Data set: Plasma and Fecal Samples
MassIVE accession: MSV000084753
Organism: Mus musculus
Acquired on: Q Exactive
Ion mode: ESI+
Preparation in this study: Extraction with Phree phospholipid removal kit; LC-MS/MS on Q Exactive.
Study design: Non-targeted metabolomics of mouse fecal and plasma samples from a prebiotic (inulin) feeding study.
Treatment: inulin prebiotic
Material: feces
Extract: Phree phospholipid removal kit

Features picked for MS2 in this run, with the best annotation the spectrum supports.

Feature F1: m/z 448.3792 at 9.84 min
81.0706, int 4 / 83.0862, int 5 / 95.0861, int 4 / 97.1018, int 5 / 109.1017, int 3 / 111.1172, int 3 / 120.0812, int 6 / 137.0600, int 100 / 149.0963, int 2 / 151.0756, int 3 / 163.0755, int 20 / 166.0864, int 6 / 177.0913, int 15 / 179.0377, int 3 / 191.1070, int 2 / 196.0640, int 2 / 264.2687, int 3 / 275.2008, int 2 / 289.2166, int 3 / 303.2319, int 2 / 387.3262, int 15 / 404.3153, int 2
Level 4: C28H49NO3 | [M+H]+.
Peak assignments: 83.0862: C6H11+; 97.1018: C7H13+; 120.0812: C8H10N+; 137.0600: C8H9O2+; 163.0755: C10H11O2+; 166.0864: C9H12NO2+; 177.0913: C11H13O2+; 387.3262: C26H43O2+ loss of C2H7NO

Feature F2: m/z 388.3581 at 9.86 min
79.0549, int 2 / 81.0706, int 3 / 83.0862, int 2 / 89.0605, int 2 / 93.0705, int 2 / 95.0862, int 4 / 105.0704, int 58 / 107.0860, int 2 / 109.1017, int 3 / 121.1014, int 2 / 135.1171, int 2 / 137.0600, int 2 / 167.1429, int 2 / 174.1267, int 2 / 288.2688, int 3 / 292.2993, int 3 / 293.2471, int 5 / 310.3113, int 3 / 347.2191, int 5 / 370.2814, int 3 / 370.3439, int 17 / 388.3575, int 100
Ion formula C26H46NO+; adduct and structure open.
Peak assignments: 79.0549: C6H7+; 81.0706: C6H9+; 95.0862: C7H11+; 105.0704: C8H9+; 109.1017: C8H13+; 288.2688: C20H34N+ loss of C6H12O; 310.3113: C20H40NO+ loss of C6H6; 388.3575: precursor

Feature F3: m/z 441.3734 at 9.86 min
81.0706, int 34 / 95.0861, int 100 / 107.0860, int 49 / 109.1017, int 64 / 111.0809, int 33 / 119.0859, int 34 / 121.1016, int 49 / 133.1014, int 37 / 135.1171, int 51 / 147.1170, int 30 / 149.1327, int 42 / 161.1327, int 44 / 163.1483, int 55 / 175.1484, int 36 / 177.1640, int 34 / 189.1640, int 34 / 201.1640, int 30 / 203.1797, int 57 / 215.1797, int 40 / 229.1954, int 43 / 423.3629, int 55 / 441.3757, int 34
Ion formula C30H49O2+; adduct and structure open. Likely class: Prenol lipids.
Peak assignments: 81.0706: C6H9+; 95.0861: C7H11+; 107.0860: C8H11+; 109.1017: C8H13+; 111.0809: C7H11O+; 119.0859: C9H11+; 121.1016: C9H13+; 133.1014: C10H13+; 135.1171: C10H15+; 147.1170: C11H15+; 149.1327: C11H17+; 161.1327: C12H17+; 163.1483: C12H19+; 175.1484: C13H19+; 177.1640: C13H21+; 189.1640: C14H21+; 201.1640: C15H21+; 203.1797: C15H23+; 215.1797: C16H23+; 229.1954: C17H25+; 423.3629: C30H47O+ loss of H2O; 441.3757: precursor

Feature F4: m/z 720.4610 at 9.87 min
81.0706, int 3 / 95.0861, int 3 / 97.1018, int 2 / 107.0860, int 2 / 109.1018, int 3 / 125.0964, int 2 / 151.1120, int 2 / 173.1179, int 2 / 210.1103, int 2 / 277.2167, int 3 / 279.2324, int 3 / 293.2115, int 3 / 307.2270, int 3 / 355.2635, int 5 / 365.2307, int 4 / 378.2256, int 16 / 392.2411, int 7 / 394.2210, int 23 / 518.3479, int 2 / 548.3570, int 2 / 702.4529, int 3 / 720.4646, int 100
C40H59FN7O4+ fits the precursor and fragments; [M+H]+ of C40H58FN7O4. Structure not assigned.
Peak assignments: 81.0706: C6H9+; 95.0861: C7H11+; 97.1018: C7H13+; 109.1018: C8H13+; 125.0964: C8H13O+; 151.1120: C10H15O+; 173.1179: C9H17O3+; 210.1103: C7H12N7O+; 277.2167: C18H29O2+; 279.2324: C18H31O2+; 394.2210: C17H28N7O4+; 518.3479: C26H44N7O4+; 702.4529: C40H57FN7O3+ loss of H2O; 720.4646: precursor

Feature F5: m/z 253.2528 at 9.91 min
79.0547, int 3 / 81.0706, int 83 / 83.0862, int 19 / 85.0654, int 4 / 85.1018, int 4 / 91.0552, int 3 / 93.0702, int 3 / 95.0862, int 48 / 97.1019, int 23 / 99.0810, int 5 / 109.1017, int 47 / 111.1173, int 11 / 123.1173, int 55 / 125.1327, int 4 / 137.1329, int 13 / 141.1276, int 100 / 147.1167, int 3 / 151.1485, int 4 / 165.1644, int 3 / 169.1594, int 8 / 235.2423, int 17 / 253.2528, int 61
Ion formula C17H33O+; adduct and structure open.
Peak assignments: 81.0706: C6H9+ loss of C11H24O; 83.0862: C6H11+ loss of C11H22O; 95.0862: C7H11+ loss of C10H22O; 97.1019: C7H13+ loss of C10H20O; 99.0810: C6H11O+ loss of C11H22; 109.1017: C8H13+ loss of C9H20O; 111.1173: C8H15+ loss of C9H18O; 123.1173: C9H15+ loss of C8H18O; 125.1327: C9H17+ loss of C8H16O; 137.1329: C10H17+ loss of C7H16O; 141.1276: C9H17O+ loss of C8H16; 151.1485: C11H19+ loss of C6H14O; 169.1594: C11H21O+ loss of C6H12; 235.2423: C17H31+ loss of H2O; 253.2528: precursor

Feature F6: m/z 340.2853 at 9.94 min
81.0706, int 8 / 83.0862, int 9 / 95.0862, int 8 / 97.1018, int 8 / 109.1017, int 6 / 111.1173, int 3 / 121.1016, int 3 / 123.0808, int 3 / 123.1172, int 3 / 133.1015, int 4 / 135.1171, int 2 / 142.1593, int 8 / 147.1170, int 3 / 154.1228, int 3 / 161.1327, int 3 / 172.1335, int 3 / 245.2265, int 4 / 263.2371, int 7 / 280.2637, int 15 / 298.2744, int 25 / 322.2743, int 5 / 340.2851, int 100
Ion formula C20H38NO3+; adduct and structure open.
Peak assignments: 81.0706: C6H9+; 83.0862: C6H11+; 95.0862: C7H11+; 97.1018: C7H13+; 109.1017: C8H13+; 111.1173: C8H15+; 121.1016: C9H13+; 123.0808: C8H11O+; 123.1172: C9H15+; 133.1015: C10H13+; 135.1171: C10H15+; 142.1593: C9H20N+ loss of C11H18O3; 147.1170: C11H15+ loss of C9H23NO3; 154.1228: C9H16NO+ loss of C11H22O2; 161.1327: C12H17+ loss of C8H21NO3; 172.1335: C9H18NO2+ loss of C11H20O; 245.2265: C18H29+ loss of C2H9NO3; 263.2371: C18H31O+ loss of C2H7NO2; 280.2637: C18H34NO+ loss of C2H4O2; 298.2744: C18H36NO2+ loss of C2H2O; 322.2743: C20H36NO2+ loss of H2O; 340.2851: precursor

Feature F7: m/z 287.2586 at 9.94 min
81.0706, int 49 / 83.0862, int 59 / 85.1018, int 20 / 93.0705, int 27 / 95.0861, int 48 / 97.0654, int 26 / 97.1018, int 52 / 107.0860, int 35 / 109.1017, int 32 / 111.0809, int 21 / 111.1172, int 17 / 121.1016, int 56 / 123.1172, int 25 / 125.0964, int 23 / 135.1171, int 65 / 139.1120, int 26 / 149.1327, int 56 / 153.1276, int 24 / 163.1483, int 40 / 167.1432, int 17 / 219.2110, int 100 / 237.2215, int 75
Likely formula C17H34O3 ([M+H]+, ion C17H35O3+). Likely class: Fatty Acyls.
Peak assignments: 81.0706: C6H9+; 83.0862: C6H11+; 85.1018: C6H13+; 93.0705: C7H9+ loss of C10H26O3; 95.0861: C7H11+ loss of C10H24O3; 97.0654: C6H9O+ loss of C11H26O2; 97.1018: C7H13+ loss of C10H22O3; 107.0860: C8H11+ loss of C9H24O3; 109.1017: C8H13+ loss of C9H22O3; 111.0809: C7H11O+ loss of C10H24O2; 111.1172: C8H15+ loss of C9H20O3; 121.1016: C9H13+ loss of C8H22O3; 123.1172: C9H15+ loss of C8H20O3; 125.0964: C8H13O+ loss of C9H22O2; 135.1171: C10H15+ loss of C7H20O3; 139.1120: C9H15O+ loss of C8H20O2; 149.1327: C11H17+ loss of C6H18O3; 153.1276: C10H17O+ loss of C7H18O2; 219.2110: C16H27+ loss of CH8O3; 237.2215: C16H29O+ loss of CH6O2

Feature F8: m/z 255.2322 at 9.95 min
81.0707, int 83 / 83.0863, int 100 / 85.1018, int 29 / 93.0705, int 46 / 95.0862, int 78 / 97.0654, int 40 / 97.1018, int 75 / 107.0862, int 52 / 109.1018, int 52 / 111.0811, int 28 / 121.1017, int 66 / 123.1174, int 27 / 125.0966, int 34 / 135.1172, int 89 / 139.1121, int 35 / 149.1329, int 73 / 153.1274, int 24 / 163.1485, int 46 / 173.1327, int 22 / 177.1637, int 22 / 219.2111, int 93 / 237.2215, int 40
Ion formula C16H31O2+; adduct and structure open. Likely class: Fatty Acyls.
Peak assignments: 81.0707: C6H9+ loss of C10H22O2; 83.0863: C6H11+ loss of C10H20O2; 85.1018: C6H13+ loss of C10H18O2; 93.0705: C7H9+ loss of C9H22O2; 95.0862: C7H11+ loss of C9H20O2; 97.0654: C6H9O+ loss of C10H22O; 97.1018: C7H13+ loss of C9H18O2; 107.0862: C8H11+ loss of C8H20O2; 109.1018: C8H13+ loss of C8H18O2; 111.0811: C7H11O+ loss of C9H20O; 121.1017: C9H13+ loss of C7H18O2; 123.1174: C9H15+ loss of C7H16O2; 125.0966: C8H13O+ loss of C8H18O; 135.1172: C10H15+ loss of C6H16O2; 139.1121: C9H15O+ loss of C7H16O; 153.1274: C10H17O+ loss of C6H14O; 177.1637: C13H21+ loss of C3H10O2; 219.2111: C16H27+ loss of 2 H2O; 237.2215: C16H29O+ loss of H2O

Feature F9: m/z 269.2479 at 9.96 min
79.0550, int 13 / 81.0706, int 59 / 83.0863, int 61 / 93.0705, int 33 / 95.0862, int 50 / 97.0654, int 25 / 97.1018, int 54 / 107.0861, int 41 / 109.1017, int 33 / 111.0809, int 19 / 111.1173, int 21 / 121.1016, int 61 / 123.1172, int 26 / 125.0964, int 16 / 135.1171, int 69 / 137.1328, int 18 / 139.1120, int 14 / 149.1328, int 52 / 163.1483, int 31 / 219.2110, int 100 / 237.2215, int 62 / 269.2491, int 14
Ion formula C17H33O2+; adduct and structure open. Likely class: Fatty Acyls.
Peak assignments: 79.0550: C6H7+ loss of C11H26O2; 81.0706: C6H9+ loss of C11H24O2; 83.0863: C6H11+ loss of C11H22O2; 93.0705: C7H9+ loss of C10H24O2; 95.0862: C7H11+ loss of C10H22O2; 97.0654: C6H9O+ loss of C11H24O; 97.1018: C7H13+ loss of C10H20O2; 107.0861: C8H11+ loss of C9H22O2; 109.1017: C8H13+ loss of C9H20O2; 111.0809: C7H11O+ loss of C10H22O; 111.1173: C8H15+ loss of C9H18O2; 121.1016: C9H13+ loss of C8H20O2; 123.1172: C9H15+ loss of C8H18O2; 125.0964: C8H13O+ loss of C9H20O; 135.1171: C10H15+ loss of C7H18O2; 137.1328: C10H17+ loss of C7H16O2; 139.1120: C9H15O+ loss of C8H18O; 219.2110: C16H27+ loss of CH6O2; 237.2215: C16H29O+ loss of CH4O; 269.2491: precursor
Ranked candidates for C17H34O3 [M+H-H2O]+: methyl 7-hydroxyhexadecanoate, CCCCCCCCCC(O)CCCCCC(=O)OC, p=7%; methyl 10-hydroxyhexadecanoate, CCCCCCC(O)CCCCCCCCC(=O)OC, p=7%; methyl 8-hydroxyhexadecanoate, CCCCCCCCC(O)CCCCCCC(=O)OC, p=6%; methyl 6-hydroxyhexadecanoate, CCCCCCCCCCC(O)CCCCC(=O)OC, p=5%; methyl 9-hydroxyhexadecanoate, CCCCCCCC(O)CCCCCCCC(=O)OC, p=3%; other, p=72%

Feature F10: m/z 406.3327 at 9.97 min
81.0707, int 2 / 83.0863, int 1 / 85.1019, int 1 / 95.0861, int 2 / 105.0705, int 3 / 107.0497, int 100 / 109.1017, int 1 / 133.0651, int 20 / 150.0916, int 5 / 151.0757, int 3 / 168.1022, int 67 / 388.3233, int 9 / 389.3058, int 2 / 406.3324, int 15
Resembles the [M+H]+ spectrum of 3-hydroxyoctadecanoyl 3-methoxytyramine (CCCCCCCCCCCCCCCC(O)CC(=O)NCCc1ccc(O)c(OC)c1, m/z 450.3578); the precursor differs by -C2H4O. (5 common, 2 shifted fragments) Likely C25H43NO3, observed as [M+H]+. Treat the relationship as a lead only.
Peak assignments: 81.0707: C6H9+; 83.0863: C6H11+; 85.1019: C6H13+; 95.0861: C7H11+; 107.0497: C7H7O+; 109.1017: C8H13+; 151.0757: C9H11O2+; 168.1022: C9H14NO2+; 388.3233: C25H42NO2+ loss of H2O; 406.3324: precursor

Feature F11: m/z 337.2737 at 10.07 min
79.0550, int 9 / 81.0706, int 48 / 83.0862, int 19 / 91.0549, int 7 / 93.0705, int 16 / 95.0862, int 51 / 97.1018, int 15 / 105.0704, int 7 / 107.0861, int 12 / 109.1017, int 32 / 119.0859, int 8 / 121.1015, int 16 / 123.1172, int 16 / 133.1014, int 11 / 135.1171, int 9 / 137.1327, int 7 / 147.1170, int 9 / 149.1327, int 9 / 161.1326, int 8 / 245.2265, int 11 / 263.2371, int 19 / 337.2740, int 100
Ion formula C21H37O3+; adduct and structure open.
Peak assignments: 79.0550: C6H7+; 81.0706: C6H9+; 83.0862: C6H11+; 91.0549: C7H7+; 93.0705: C7H9+; 95.0862: C7H11+; 97.1018: C7H13+; 105.0704: C8H9+; 107.0861: C8H11+; 109.1017: C8H13+; 119.0859: C9H11+; 121.1015: C9H13+; 123.1172: C9H15+; 133.1014: C10H13+; 135.1171: C10H15+; 137.1327: C10H17+; 147.1170: C11H15+ loss of C10H22O3; 149.1327: C11H17+ loss of C10H20O3; 161.1326: C12H17+ loss of C9H20O3; 245.2265: C18H29+ loss of C3H8O3; 263.2371: C18H31O+ loss of C3H6O2; 337.2740: precursor

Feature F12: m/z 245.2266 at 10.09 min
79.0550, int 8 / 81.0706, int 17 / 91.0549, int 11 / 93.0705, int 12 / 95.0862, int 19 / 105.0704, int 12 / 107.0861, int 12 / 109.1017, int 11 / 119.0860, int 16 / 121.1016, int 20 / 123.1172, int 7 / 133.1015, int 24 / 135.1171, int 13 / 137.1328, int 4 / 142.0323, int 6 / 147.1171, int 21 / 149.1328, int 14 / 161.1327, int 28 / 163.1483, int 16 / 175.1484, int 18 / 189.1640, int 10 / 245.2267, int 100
Ion formula C18H29+; adduct and structure open.
Peak assignments: 79.0550: C6H7+ loss of C12H22; 81.0706: C6H9+ loss of C12H20; 91.0549: C7H7+ loss of C11H22; 93.0705: C7H9+ loss of C11H20; 95.0862: C7H11+ loss of C11H18; 105.0704: C8H9+ loss of C10H20; 107.0861: C8H11+ loss of C10H18; 109.1017: C8H13+ loss of C10H16; 119.0860: C9H11+ loss of C9H18; 121.1016: C9H13+ loss of C9H16; 123.1172: C9H15+ loss of C9H14; 133.1015: C10H13+ loss of C8H16; 135.1171: C10H15+ loss of C8H14; 137.1328: C10H17+ loss of C8H12; 147.1171: C11H15+ loss of C7H14; 149.1328: C11H17+ loss of C7H12; 161.1327: C12H17+ loss of C6H12; 163.1483: C12H19+ loss of C6H10; 175.1484: C13H19+ loss of C5H10; 189.1640: C14H21+ loss of C4H8; 245.2267: precursor

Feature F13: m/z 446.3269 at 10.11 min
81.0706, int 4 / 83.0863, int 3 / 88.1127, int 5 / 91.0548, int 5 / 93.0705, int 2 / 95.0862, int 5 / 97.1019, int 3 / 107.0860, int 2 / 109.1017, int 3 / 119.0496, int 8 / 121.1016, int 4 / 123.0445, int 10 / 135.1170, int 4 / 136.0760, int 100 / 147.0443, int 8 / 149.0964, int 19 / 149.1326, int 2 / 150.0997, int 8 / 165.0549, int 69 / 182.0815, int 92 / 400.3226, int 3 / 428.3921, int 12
Ion formula C27H44NO4+; adduct and structure open. Likely class: Carboxylic acids and derivatives.
Peak assignments: 81.0706: C6H9+; 88.1127: C5H14N+; 91.0548: C7H7+; 95.0862: C7H11+; 119.0496: C8H7O+; 121.1016: C9H13+; 123.0445: C7H7O2+; 136.0760: C8H10NO+; 147.0443: C9H7O2+; 149.0964: C10H13O+; 165.0549: C9H9O3+; 182.0815: C9H12NO3+

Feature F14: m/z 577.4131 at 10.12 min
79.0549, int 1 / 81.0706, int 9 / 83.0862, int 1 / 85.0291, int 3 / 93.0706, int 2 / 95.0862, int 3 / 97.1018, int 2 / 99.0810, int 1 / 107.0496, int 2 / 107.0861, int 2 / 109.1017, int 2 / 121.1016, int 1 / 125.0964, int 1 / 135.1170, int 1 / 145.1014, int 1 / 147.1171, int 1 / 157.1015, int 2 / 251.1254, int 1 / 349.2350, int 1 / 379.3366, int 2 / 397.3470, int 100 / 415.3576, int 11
Likely formula C34H56O7 ([M+H]+, ion C34H57O7+). Likely class: Steroids and steroid derivatives.
Peak assignments: 81.0706: C6H9+; 397.3470: C28H45O+ loss of C6H12O6; 415.3576: C28H47O2+ loss of C6H10O5
Ranked candidates for C34H56O7 [M+H]+: CC(C)C(C)CCC(C)C1CCC2C3C(=O)C=C4CC(OC5OC(CO)C(O)C(O)C5O)CCC4(C)C3CCC12C (in silico), p=11%; CC(C)C(C)CCC(C)C1CCC2C3CC=C4CC(OC5OC(CO)C(O)C(O)C5O)CCC4(C)C3C(=O)CC12C, p=4%; other, p=85%

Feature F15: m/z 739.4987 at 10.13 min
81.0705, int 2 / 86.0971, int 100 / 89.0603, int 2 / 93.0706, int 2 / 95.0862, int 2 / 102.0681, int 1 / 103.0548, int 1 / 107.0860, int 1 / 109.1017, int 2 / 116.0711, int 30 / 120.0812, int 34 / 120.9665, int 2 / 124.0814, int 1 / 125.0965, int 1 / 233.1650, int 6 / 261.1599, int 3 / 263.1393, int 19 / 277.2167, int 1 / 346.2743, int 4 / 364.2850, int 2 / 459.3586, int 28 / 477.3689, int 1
Likely formula C42H66N4O7 ([M+H]+, ion C42H67N4O7+). Likely class: Carboxylic acids and derivatives.
Peak assignments: 86.0971: C5H12N+; 116.0711: C5H10NO2+; 120.0812: C8H10N+; 233.1650: C14H21N2O+; 263.1393: C14H19N2O3+; 346.2743: C22H36NO2+; 459.3586: C28H47N2O3+
Ranked candidates for C42H66N4O7 [M+H]+: CCCCCC=CCC=CCCCCCCCC(=O)NC(C(=O)NC(C(=O)NC(Cc1ccccc1)C(=O)N1CCCC1C(=O)O)C(C)CC)C(C)O (in silico), p=18%; other, p=82%

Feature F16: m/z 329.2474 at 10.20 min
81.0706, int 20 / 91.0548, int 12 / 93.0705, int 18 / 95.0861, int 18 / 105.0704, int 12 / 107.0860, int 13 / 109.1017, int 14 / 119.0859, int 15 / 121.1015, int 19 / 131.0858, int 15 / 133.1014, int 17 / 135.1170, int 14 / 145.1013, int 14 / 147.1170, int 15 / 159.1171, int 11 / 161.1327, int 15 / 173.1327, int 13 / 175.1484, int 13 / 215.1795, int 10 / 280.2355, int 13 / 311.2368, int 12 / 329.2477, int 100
Ion formula C22H33O2+; adduct and structure open. Likely class: Fatty Acyls.
Peak assignments: 81.0706: C6H9+; 91.0548: C7H7+; 93.0705: C7H9+; 95.0861: C7H11+; 105.0704: C8H9+; 107.0860: C8H11+; 109.1017: C8H13+; 119.0859: C9H11+; 121.1015: C9H13+; 131.0858: C10H11+ loss of C12H22O2; 133.1014: C10H13+ loss of C12H20O2; 135.1170: C10H15+ loss of C12H18O2; 145.1013: C11H13+ loss of C11H20O2; 147.1170: C11H15+ loss of C11H18O2; 159.1171: C12H15+ loss of C10H18O2; 161.1327: C12H17+ loss of C10H16O2; 173.1327: C13H17+ loss of C9H16O2; 175.1484: C13H19+ loss of C9H14O2; 215.1795: C16H23+ loss of C6H10O2; 311.2368: C22H31O+ loss of H2O; 329.2477: precursor

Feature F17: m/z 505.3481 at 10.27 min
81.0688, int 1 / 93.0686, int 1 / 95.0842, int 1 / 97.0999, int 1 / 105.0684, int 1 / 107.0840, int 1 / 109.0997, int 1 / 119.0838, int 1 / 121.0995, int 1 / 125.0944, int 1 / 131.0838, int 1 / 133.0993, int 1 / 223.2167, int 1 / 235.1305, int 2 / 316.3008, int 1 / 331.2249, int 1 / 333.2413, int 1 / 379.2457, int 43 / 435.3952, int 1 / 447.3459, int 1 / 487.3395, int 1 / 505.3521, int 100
No annotation.

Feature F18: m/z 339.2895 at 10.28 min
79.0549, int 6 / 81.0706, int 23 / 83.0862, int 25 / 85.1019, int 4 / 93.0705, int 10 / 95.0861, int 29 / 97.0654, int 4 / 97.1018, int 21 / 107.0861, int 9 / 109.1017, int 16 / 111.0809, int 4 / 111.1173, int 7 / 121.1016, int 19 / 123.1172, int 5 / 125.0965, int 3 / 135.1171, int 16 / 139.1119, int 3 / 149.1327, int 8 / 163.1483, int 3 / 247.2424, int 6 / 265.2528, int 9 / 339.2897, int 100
Ion formula C21H39O3+; adduct and structure open. Likely class: Glycerolipids.
Peak assignments: 79.0549: C6H7+; 81.0706: C6H9+; 83.0862: C6H11+; 85.1019: C6H13+; 93.0705: C7H9+; 95.0861: C7H11+; 97.0654: C6H9O+; 97.1018: C7H13+; 107.0861: C8H11+; 109.1017: C8H13+; 111.0809: C7H11O+; 111.1173: C8H15+; 121.1016: C9H13+; 123.1172: C9H15+; 125.0965: C8H13O+; 135.1171: C10H15+; 139.1119: C9H15O+; 149.1327: C11H17+ loss of C10H22O3; 163.1483: C12H19+ loss of C9H20O3; 247.2424: C18H31+ loss of C3H8O3; 265.2528: C18H33O+ loss of C3H6O2; 339.2897: precursor

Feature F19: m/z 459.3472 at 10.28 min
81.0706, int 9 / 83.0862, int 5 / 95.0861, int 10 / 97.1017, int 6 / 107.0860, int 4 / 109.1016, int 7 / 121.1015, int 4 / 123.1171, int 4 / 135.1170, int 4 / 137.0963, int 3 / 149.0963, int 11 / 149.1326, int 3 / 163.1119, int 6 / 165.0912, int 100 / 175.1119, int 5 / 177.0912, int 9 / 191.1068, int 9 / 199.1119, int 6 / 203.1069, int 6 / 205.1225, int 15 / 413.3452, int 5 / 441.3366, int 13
Ion formula C29H47O4+; adduct and structure open. Likely class: Prenol lipids.
Peak assignments: 81.0706: C6H9+; 83.0862: C6H11+; 95.0861: C7H11+; 97.1017: C7H13+; 109.1016: C8H13+; 123.1171: C9H15+; 149.0963: C10H13O+; 163.1119: C11H15O+; 165.0912: C10H13O2+; 175.1119: C12H15O+; 177.0912: C11H13O2+; 191.1068: C12H15O2+; 199.1119: C14H15O+; 203.1069: C13H15O2+; 205.1225: C13H17O2+; 441.3366: C29H45O3+ loss of H2O

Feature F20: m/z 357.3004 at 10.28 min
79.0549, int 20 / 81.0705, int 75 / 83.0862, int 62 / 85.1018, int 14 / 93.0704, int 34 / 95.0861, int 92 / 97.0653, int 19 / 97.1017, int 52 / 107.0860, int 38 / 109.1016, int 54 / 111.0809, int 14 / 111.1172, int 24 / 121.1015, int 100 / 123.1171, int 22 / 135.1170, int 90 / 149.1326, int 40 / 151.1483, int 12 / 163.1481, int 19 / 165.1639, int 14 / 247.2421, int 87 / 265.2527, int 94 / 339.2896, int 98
MG 18:1, C21H40O4, [M+H]+ (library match). The chain is known only by its carbons and double bonds. (monoacylglycerol).
Peak assignments: 81.0705: C6H9+; 83.0862: C6H11+; 85.1018: C6H13+; 93.0704: C7H9+; 95.0861: C7H11+; 97.0653: C6H9O+; 97.1017: C7H13+; 107.0860: C8H11+; 109.1016: C8H13+; 111.0809: C7H11O+; 111.1172: C8H15+; 121.1015: C9H13+; 123.1171: C9H15+; 135.1170: C10H15+; 149.1326: C11H17+; 151.1483: C11H19+; 163.1481: C12H19+ loss of C9H22O4; 165.1639: C12H21+ loss of C9H20O4; 247.2421: C18H31+ loss of C3H10O4; 265.2527: C18H33O+ loss of C3H8O3; 339.2896: C21H39O3+ loss of H2O

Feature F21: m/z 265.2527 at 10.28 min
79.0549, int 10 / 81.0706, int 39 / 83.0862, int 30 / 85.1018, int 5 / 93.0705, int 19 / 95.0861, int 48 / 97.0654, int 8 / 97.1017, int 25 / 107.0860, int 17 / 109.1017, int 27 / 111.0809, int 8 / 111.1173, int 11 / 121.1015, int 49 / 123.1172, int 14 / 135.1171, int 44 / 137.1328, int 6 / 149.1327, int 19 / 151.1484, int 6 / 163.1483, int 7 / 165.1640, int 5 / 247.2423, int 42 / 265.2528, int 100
Ion formula C18H33O+; adduct and structure open. Likely class: Fatty Acyls.
Peak assignments: 79.0549: C6H7+ loss of C12H26O; 81.0706: C6H9+ loss of C12H24O; 83.0862: C6H11+ loss of C12H22O; 85.1018: C6H13+ loss of C12H20O; 93.0705: C7H9+ loss of C11H24O; 95.0861: C7H11+ loss of C11H22O; 97.0654: C6H9O+ loss of C12H24; 97.1017: C7H13+ loss of C11H20O; 107.0860: C8H11+ loss of C10H22O; 109.1017: C8H13+ loss of C10H20O; 111.0809: C7H11O+ loss of C11H22; 111.1173: C8H15+ loss of C10H18O; 121.1015: C9H13+ loss of C9H20O; 123.1172: C9H15+ loss of C9H18O; 135.1171: C10H15+ loss of C8H18O; 137.1328: C10H17+ loss of C8H16O; 149.1327: C11H17+ loss of C7H16O; 151.1484: C11H19+ loss of C7H14O; 163.1483: C12H19+ loss of C6H14O; 165.1640: C12H21+ loss of C6H12O; 247.2423: C18H31+ loss of H2O; 265.2528: precursor

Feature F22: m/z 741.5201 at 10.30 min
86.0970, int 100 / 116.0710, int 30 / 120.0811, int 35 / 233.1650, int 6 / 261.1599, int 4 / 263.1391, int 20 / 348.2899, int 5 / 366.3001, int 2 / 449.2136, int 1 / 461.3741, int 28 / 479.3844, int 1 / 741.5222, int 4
Likely formula C42H68N4O7 ([M+H]+, ion C42H69N4O7+).
Peak assignments: 86.0970: C5H12N+; 116.0710: C5H10NO2+; 120.0811: C8H10N+; 233.1650: C14H21N2O+; 263.1391: C14H19N2O3+; 348.2899: C22H38NO2+; 461.3741: C28H49N2O3+; 741.5222: precursor

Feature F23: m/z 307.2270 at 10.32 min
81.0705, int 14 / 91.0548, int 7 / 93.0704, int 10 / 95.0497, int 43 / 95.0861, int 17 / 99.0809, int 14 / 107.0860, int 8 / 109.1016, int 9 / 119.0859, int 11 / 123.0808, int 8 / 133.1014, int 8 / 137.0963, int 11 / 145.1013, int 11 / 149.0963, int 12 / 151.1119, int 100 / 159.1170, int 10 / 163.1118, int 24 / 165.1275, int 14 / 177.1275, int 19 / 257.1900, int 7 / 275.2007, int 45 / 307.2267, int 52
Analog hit: FA 18:3;O2 | [M+H-H2O]+ | delta +14.0157 | +CH2. 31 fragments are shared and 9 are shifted. That gives C19H31O3+. Most simply one more CH2 (methylated form or homolog), position undetermined. The formula is firmer than the structure.
Peak assignments: 81.0705: C6H9+; 91.0548: C7H7+; 93.0704: C7H9+; 95.0497: C6H7O+; 95.0861: C7H11+; 99.0809: C6H11O+; 107.0860: C8H11+; 109.1016: C8H13+ loss of C11H18O3; 119.0859: C9H11+ loss of C10H20O3; 123.0808: C8H11O+ loss of C11H20O2; 133.1014: C10H13+ loss of C9H18O3; 137.0963: C9H13O+ loss of C10H18O2; 145.1013: C11H13+ loss of C8H18O3; 149.0963: C10H13O+ loss of C9H18O2; 151.1119: C10H15O+ loss of C9H16O2; 159.1170: C12H15+ loss of C7H16O3; 163.1118: C11H15O+ loss of C8H16O2; 165.1275: C11H17O+ loss of C8H14O2; 177.1275: C12H17O+ loss of C7H14O2; 275.2007: C18H27O2+ loss of CH4O; 307.2267: precursor

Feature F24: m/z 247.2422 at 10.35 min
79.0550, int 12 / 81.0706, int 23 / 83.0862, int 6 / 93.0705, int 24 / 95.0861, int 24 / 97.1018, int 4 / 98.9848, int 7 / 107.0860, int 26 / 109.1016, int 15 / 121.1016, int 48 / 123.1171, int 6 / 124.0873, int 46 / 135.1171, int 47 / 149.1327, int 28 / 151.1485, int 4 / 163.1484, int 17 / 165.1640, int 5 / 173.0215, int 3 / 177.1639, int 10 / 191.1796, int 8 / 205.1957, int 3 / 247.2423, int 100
Ion formula C18H31+; adduct and structure open.
Peak assignments: 79.0550: C6H7+ loss of C12H24; 81.0706: C6H9+ loss of C12H22; 83.0862: C6H11+ loss of C12H20; 93.0705: C7H9+ loss of C11H22; 95.0861: C7H11+ loss of C11H20; 97.1018: C7H13+ loss of C11H18; 107.0860: C8H11+ loss of C10H20; 109.1016: C8H13+ loss of C10H18; 121.1016: C9H13+ loss of C9H18; 123.1171: C9H15+ loss of C9H16; 135.1171: C10H15+ loss of C8H16; 149.1327: C11H17+ loss of C7H14; 151.1485: C11H19+ loss of C7H12; 163.1484: C12H19+ loss of C6H12; 165.1640: C12H21+ loss of C6H10; 177.1639: C13H21+ loss of C5H10; 191.1796: C14H23+ loss of C4H8; 205.1957: C15H25+ loss of C3H6; 247.2423: precursor

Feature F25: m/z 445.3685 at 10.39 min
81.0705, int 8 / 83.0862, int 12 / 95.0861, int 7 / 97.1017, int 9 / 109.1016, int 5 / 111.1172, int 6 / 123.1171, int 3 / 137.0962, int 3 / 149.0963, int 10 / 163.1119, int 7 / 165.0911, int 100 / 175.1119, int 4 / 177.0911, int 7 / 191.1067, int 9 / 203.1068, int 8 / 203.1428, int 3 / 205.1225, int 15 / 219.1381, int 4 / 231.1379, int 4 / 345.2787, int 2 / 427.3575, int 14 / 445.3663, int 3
Ion formula C29H49O3+; adduct and structure open. Likely class: Prenol lipids.
Peak assignments: 81.0705: C6H9+; 83.0862: C6H11+; 95.0861: C7H11+; 97.1017: C7H13+; 109.1016: C8H13+; 111.1172: C8H15+; 149.0963: C10H13O+; 163.1119: C11H15O+; 165.0911: C10H13O2+; 177.0911: C11H13O2+; 191.1067: C12H15O2+; 203.1068: C13H15O2+; 205.1225: C13H17O2+; 427.3575: C29H47O2+ loss of H2O; 445.3663: precursor
